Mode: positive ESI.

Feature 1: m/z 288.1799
114.0908 100.0 [C6H12NO+]
224.1274 84.5 [C12H18NO3+]
256.1536 63.2 [C13H22NO4+]
206.1169 32.2 [C12H16NO2+]
129.0905 24.4 [C7H13O2+]
96.0803 21.6 [C6H10N+]
146.1171 20.3 [C7H16NO2+]
288.1765 18.5 [precursor]
228.1587 15.9 [C12H22NO3+]
129.0542 9.4 [C6H9O3+]
161.0802 6.6 [C7H13O4+]
143.0699 6.5 [C7H11O3+]
180.1377 4.9 [C11H18NO+]
115.0749 3.4
242.1382 3.2
178.1216 3.1
Result: Likely formula C14H25NO5 ([M+H]+, ion C14H26NO5+). Likely class: Fatty Acyls. Confidence 1.00. tR 656 s.
Ranked candidates for C14H25NO5 [M+H]+: COC(=O)CCCCCNC(=O)CCCCCC(=O)O (in silico) (10%); COC(=O)CCCCCNC(=O)CCCCC(=O)OC (in silico) (5%); not listed (85%)

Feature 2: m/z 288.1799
114.0908 100.0 [C6H12NO+]
224.1274 90.9 [C12H18NO3+]
256.1536 64.4 [C13H22NO4+]
206.1169 31.1 [C12H16NO2+]
129.0905 27.1 [C7H13O2+]
96.0803 23.2 [C6H10N+]
146.1170 20.7 [C7H16NO2+]
288.1768 18.0 [precursor]
228.1588 17.5 [C12H22NO3+]
129.0541 9.9 [C6H9O3+]
161.0803 7.5 [C7H13O4+]
143.0698 5.9 [C7H11O3+]
180.1376 5.1 [C11H18NO+]
115.0748 3.8
242.1381 3.3
178.1220 3.1
Result: The ion is C14H26NO5+. Likely class: Fatty Acyls. Confidence 1.00. tR 658 s.

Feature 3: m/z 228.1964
175.1476 100.0 [C13H19+]
210.1844 85.6 [C13H24NO+]
228.1937 69.1 [precursor]
95.0850 66.3 [C7H11+]
109.1007 56.3 [C8H13+]
193.1581 53.4 [C13H21O+]
97.1007 25.7 [C7H13+]
83.0850 25.4 [C6H11+]
151.1475 20.5 [C11H19+]
133.1006 19.0 [C10H13+]
211.1689 18.9 [C13H23O2+]
81.0695 16.6 [C6H9+]
119.0853 12.7 [C9H11+]
137.0957 12.4
111.0799 12.0 [C7H11O+]
147.1161 11.1 [C11H15+]
129.0904 10.6 [C7H13O2+]
149.1320 10.4 [C11H17+]
196.1699 9.4
123.1166 8.8 [C9H15+]
67.0538 8.1 [C5H7+]
114.0908 7.5 [C6H12NO+]
93.0694 7.4 [C7H9+]
97.0642 7.3 [C6H9O+]
141.0909 6.8 [C8H13O2+]
135.1161 6.8 [C10H15+]
121.1005 6.7 [C9H13+]
111.1164 6.4 [C8H15+]
Result: The ion is C13H26NO2+. Likely class: Fatty Acyls. Confidence 1.00. tR 659 s.

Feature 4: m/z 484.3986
173.1167 100.0 [C9H17O3+]
172.1327 89.6 [C9H18NO2+]
155.1062 45.4 [C9H15O2+]
257.2104 29.5 [C15H29O3+]
109.1007 23.3 [C8H13+]
114.0909 10.6 [C6H12NO+]
243.1945 5.5 [C14H27O3+]
245.2258 5.0 [C18H29+]
263.2359 4.2 [C18H31O+]
281.2466 3.9
258.1688 3.8
299.2572 3.8
95.0849 3.7
67.0544 3.1
Result: Ion formula probably C28H54NO5+. Confidence 0.82. tR 662 s.

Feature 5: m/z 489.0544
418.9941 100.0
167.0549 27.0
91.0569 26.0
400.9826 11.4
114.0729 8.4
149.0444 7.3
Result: Unknown. tR 663 s.

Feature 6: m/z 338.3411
338.3409 100.0 [precursor]
303.3038 44.8 [C22H39+]
321.3142 38.7 [C22H41O+]
97.1007 34.6 [C7H13+]
83.0851 26.7 [C6H11+]
149.1321 22.7 [C11H17+]
135.1164 22.0 [C10H15+]
111.1164 21.6 [C8H15+]
114.0909 21.1 [C6H12NO+]
95.0851 19.3 [C7H11+]
128.1065 17.3 [C7H14NO+]
109.1007 16.2 [C8H13+]
121.1007 13.8 [C9H13+]
142.1223 13.6 [C8H16NO+]
163.1476 13.5 [C12H19+]
81.0694 12.7 [C6H9+]
69.0695 12.2 [C5H9+]
123.1164 12.2 [C9H15+]
100.0752 11.9 [C5H10NO+]
111.0800 10.3 [C7H11O+]
125.0957 10.3 [C8H13O+]
304.3072 9.9
125.1320 9.9 [C9H17+]
156.1379 9.8 [C9H18NO+]
139.1114 9.6 [C9H15O+]
85.1007 9.2 [C6H13+]
71.0851 9.0 [C5H11+]
177.1633 8.8 [C13H21+]
Result: Likely formula C22H43NO ([M+H]+, ion C22H44NO+). Likely class: Fatty Acyls. Confidence 0.99. tR 664 s.

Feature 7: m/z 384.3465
256.2262 100.0 [C15H30NO2+]
74.0596 46.2 [C3H8NO+]
240.2313 28.6 [C15H30NO+]
114.0907 24.6 [C6H12NO+]
183.1737 14.5 [C12H23O+]
111.1161 7.5 [C8H15+]
109.1004 7.1 [C8H13+]
200.2001 7.1 [C12H26NO+]
146.1173 5.7 [C7H16NO2+]
127.1107 5.1 [C8H15O+]
69.0696 3.4
95.0847 3.1
129.1266 3.1
Result: Likely formula C23H45NO3 ([M+H]+, ion C23H46NO3+). Confidence 0.72. tR 665 s.

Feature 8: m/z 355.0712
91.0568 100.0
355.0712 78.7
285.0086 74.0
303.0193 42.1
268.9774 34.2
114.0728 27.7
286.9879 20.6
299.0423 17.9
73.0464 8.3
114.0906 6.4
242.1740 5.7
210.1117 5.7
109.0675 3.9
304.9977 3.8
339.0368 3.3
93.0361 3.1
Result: No annotation. tR 667 s.

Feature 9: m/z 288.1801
114.0908 100.0 [C6H12NO+]
224.1274 87.4 [C12H18NO3+]
256.1536 66.1 [C13H22NO4+]
206.1169 31.0 [C12H16NO2+]
129.0905 24.3 [C7H13O2+]
96.0803 22.2 [C6H10N+]
146.1171 20.7 [C7H16NO2+]
288.1770 16.3 [precursor]
228.1586 16.1 [C12H22NO3+]
129.0542 8.7 [C6H9O3+]
161.0803 6.8 [C7H13O4+]
143.0697 6.3 [C7H11O3+]
180.1376 5.4 [C11H18NO+]
178.1220 3.8
115.0749 3.6
Result: The ion is C14H26NO5+. Likely class: Fatty Acyls. Confidence 1.00. tR 668 s.

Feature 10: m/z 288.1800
114.0909 100.0 [C6H12NO+]
224.1275 84.6 [C12H18NO3+]
256.1537 61.1 [C13H22NO4+]
206.1170 30.0 [C12H16NO2+]
129.0906 24.7 [C7H13O2+]
96.0803 21.9 [C6H10N+]
146.1172 19.7 [C7H16NO2+]
228.1588 16.4 [C12H22NO3+]
288.1775 15.2 [precursor]
129.0542 9.0 [C6H9O3+]
161.0805 6.9 [C7H13O4+]
143.0699 6.0 [C7H11O3+]
180.1378 5.5 [C11H18NO+]
178.1222 3.9
242.1377 3.4
Result: The ion is C14H26NO5+. Likely class: Fatty Acyls. Confidence 1.00. tR 670 s.

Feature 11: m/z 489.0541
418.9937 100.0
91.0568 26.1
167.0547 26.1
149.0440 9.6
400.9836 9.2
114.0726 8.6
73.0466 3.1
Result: No annotation. tR 672 s.

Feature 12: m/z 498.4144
114.0907 100.0 [C6H12NO+]
258.1690 49.9 [C13H24NO4+]
146.1170 13.3 [C7H16NO2+]
271.2256 3.8
187.1320 3.5
498.4172 3.4 [precursor]
186.1485 3.0
Result: Ion formula probably C29H56NO5+. Confidence 0.80. tR 675 s.

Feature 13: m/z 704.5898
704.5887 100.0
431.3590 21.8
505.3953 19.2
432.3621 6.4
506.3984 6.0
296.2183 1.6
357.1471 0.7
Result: Unassigned. tR 677 s.

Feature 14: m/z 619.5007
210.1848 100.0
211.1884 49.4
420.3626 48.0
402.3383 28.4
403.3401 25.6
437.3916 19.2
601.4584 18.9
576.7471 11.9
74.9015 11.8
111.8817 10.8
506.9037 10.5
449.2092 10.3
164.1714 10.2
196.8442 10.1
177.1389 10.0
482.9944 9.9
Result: No annotation. tR 678 s.

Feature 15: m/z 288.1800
114.0908 100.0 [C6H12NO+]
224.1275 88.9 [C12H18NO3+]
256.1536 63.8 [C13H22NO4+]
206.1169 32.0 [C12H16NO2+]
129.0905 26.7 [C7H13O2+]
96.0803 24.2 [C6H10N+]
146.1171 22.5 [C7H16NO2+]
228.1587 17.1 [C12H22NO3+]
288.1778 15.9 [precursor]
129.0542 10.5 [C6H9O3+]
161.0803 6.8 [C7H13O4+]
143.0697 6.2 [C7H11O3+]
180.1378 5.5 [C11H18NO+]
178.1219 3.8
115.0750 3.7
242.1380 3.7
Result: The ion is C14H26NO5+. Confidence 1.00. tR 683 s.

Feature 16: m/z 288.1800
114.0907 100.0 [C6H12NO+]
224.1272 83.6 [C12H18NO3+]
256.1534 62.9 [C13H22NO4+]
206.1167 31.0 [C12H16NO2+]
129.0904 27.9 [C7H13O2+]
96.0802 22.2 [C6H10N+]
146.1169 20.8 [C7H16NO2+]
228.1584 17.0 [C12H22NO3+]
288.1771 16.0 [precursor]
129.0541 10.1 [C6H9O3+]
161.0803 7.0 [C7H13O4+]
180.1375 5.5 [C11H18NO+]
143.0696 5.1 [C7H11O3+]
115.0747 3.9
178.1216 3.5
242.1382 3.5
111.0435 3.0
Result: The ion is C14H26NO5+. Likely class: Fatty Acyls. Confidence 1.00. tR 684 s.

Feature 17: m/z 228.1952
175.1473 100.0 [C13H19+]
210.1841 79.4 [C13H24NO+]
95.0849 64.9 [C7H11+]
109.1005 59.2 [C8H13+]
228.1946 54.1 [precursor]
193.1578 53.7 [C13H21O+]
83.0850 27.9 [C6H11+]
97.1005 27.0 [C7H13+]
81.0692 20.6 [C6H9+]
133.1006 20.2 [C10H13+]
211.1690 17.1 [C13H23O2+]
151.1474 14.1 [C11H19+]
119.0850 13.0 [C9H11+]
137.0956 12.9
147.1164 11.9 [C11H15+]
149.1320 11.8 [C11H17+]
111.0798 11.1 [C7H11O+]
123.1161 10.5 [C9H15+]
129.0901 10.2 [C7H13O2+]
69.0692 10.0 [C5H9+]
114.0905 9.5 [C6H12NO+]
121.0997 7.1 [C9H13+]
67.0538 7.1 [C5H7+]
151.1099 6.5
97.0639 6.5 [C6H9O+]
135.1155 6.4 [C10H15+]
141.0900 6.4 [C8H13O2+]
93.0689 6.1 [C7H9+]
Result: The ion is C13H26NO2+. Likely class: Fatty Acyls. Confidence 1.00. tR 688 s.

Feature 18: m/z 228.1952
175.1475 100.0 [C13H19+]
210.1843 68.1 [C13H24NO+]
95.0850 65.9 [C7H11+]
109.1006 60.4 [C8H13+]
193.1579 55.5 [C13H21O+]
228.1959 48.4 [precursor]
83.0850 29.9 [C6H11+]
97.1006 25.5 [C7H13+]
81.0694 19.7 [C6H9+]
211.1684 18.7 [C13H23O2+]
133.1005 18.6 [C10H13+]
151.1477 16.2 [C11H19+]
119.0852 13.8 [C9H11+]
147.1161 12.7 [C11H15+]
137.0954 12.1
111.0797 12.0 [C7H11O+]
149.1316 9.3 [C11H17+]
129.0906 8.8 [C7H13O2+]
123.1165 7.9 [C9H15+]
69.0695 7.8 [C5H9+]
151.1114 7.5 [C10H15O+]
97.0645 7.2 [C6H9O+]
135.1162 7.2 [C10H15+]
107.0849 7.2 [C8H11+]
67.0537 6.8 [C5H7+]
155.1059 6.5 [C9H15O2+]
93.0693 6.5 [C7H9+]
111.1162 6.5 [C8H15+]
Result: The ion is C13H26NO2+. Likely class: Fatty Acyls. Confidence 1.00. tR 690 s.

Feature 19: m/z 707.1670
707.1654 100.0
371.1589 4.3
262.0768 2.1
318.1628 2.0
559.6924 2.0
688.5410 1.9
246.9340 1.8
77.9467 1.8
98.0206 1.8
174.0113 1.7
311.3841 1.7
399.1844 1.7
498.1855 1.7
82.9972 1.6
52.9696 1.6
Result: No confident match or formula. tR 691 s.

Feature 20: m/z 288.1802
114.0908 100.0 [C6H12NO+]
224.1274 87.2 [C12H18NO3+]
256.1536 64.1 [C13H22NO4+]
206.1169 30.7 [C12H16NO2+]
129.0905 26.3 [C7H13O2+]
96.0802 21.8 [C6H10N+]
146.1171 19.6 [C7H16NO2+]
228.1587 17.3 [C12H22NO3+]
288.1779 15.1 [precursor]
129.0540 9.9 [C6H9O3+]
161.0803 7.5 [C7H13O4+]
143.0699 5.5 [C7H11O3+]
180.1376 5.4 [C11H18NO+]
115.0748 4.2 [C6H11O2+]
242.1384 3.5
178.1221 3.1
Result: The ion is C14H26NO5+. Likely class: Fatty Acyls. Confidence 1.00. tR 694 s.

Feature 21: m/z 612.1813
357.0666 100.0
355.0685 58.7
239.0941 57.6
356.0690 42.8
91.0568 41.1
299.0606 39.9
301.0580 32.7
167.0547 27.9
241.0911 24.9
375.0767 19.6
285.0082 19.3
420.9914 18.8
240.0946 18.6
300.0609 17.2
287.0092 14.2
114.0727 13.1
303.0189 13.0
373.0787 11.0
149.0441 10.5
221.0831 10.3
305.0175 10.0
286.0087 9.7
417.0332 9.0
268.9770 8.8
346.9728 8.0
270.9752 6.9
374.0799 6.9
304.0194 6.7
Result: Unassigned. tR 698 s.

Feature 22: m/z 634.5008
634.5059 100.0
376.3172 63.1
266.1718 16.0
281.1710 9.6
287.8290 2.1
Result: No confident match or formula. tR 699 s.

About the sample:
Source given for the study: environmental samples
Mass spectrometer: Q Exactive
Study design: Deep (>500 m) Pacific Ocean seawater samples from several sites were analysed for refractory dissolved organic matter by untargeted mass spectrometry. The design is descriptive across sampling sites, with blanks and standards as controls.
Material: deep seawater dissolved organic matter
Setting: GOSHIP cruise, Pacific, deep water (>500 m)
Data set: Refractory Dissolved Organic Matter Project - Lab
Keywords: dissolved organic matter
Repository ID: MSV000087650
